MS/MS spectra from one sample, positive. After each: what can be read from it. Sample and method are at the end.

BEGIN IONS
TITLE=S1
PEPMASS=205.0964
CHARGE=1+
188.0709 100 C11H10NO2+
146.0596 32 C9H8NO+
144.0796 12 C10H10N+
118.0640 11 C8H8N+
132.0804 8 C9H10N+
156.0834 8
159.0909 7 C10H11N2+
143.0721 7
189.0736 7
155.0801 5
170.0588 5 C11H8NO+
130.0631 4 C9H8N+
147.0629 4
117.0570 3
142.0672 3
115.0505 3 C4H7N2O2+
205.0960 3 C11H13N2O2+ (precursor)
160.0950 2
127.0898 2
116.0646 1
128.0845 1
116.0494 1
END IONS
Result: [M+H]+ of Tryptophan (C11H12N2O2); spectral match. NC(Cc1c[nH]c2ccccc12)C(=O)O Alternative with the same formula: O=C(O)CNCc1c[nH]c2ccccc12. tR 1.0 min.

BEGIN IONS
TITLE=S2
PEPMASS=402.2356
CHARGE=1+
133.0603 100 C4H9N2O3+
201.1219 93 C9H17N2O3+
155.0812 60 C7H11N2O2+
86.0951 58 C5H12N+
232.1285 45 C9H18N3O4+
171.1119 45 C8H15N2O2+
270.1795 38 C13H24N3O3+
129.1020 30 C6H13N2O+
203.0823 26 C11H11N2O2+
402.2323 25 C17H32N5O6+ (precursor)
110.0692 24
289.1546 22 C16H21N2O3+
188.0714 19 C11H10NO2+
157.0977 19 C7H13N2O2+
143.1168 15 C7H15N2O+
302.1076 11 C10H16N5O6+
146.0592 10 C9H8NO+
215.1037 10 C9H15N2O4+
173.1242 9
202.1289 9 C7H16N5O2+
242.1845 9 C12H24N3O2+
118.0632 8 C8H8N+
END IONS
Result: Likely formula C17H31N5O6 ([M+H]+, ion C17H32N5O6+). Class: Polypeptides. tR 1.0 min.

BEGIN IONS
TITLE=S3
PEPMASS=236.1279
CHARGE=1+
190.1217 100 C12H16NO+
236.1290 49 C13H18NO3+ (precursor)
119.0720 26
191.1265 8
120.0790 7 C8H10N+
172.1144 7
118.0656 6 C8H8N+
86.0952 4
91.0546 3
207.1184 3
103.0510 2
129.1048 2
131.0849 2
156.0712 2
218.1163 2
149.0593 2
105.0704 2
123.0901 2
142.0617 2
181.1314 2
144.0567 2
117.0720 1
END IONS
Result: Likely formula C13H17NO3 ([M+H]+, ion C13H18NO3+). tR 1.0 min.
Candidates for C13H17NO3 [M+H]+, with the chance of each: CC(=O)C(C)NC(Cc1ccccc1)C(=O)O (in silico) 0.19; none of these 0.81

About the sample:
Sample origin: Klebsiella pneumoniae
Mass spectrometer: maXis 4G
Sample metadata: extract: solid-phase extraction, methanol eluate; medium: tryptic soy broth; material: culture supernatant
Title: AMG Bloom Attack
Keywords: bacteria, cultures, bloom
Repository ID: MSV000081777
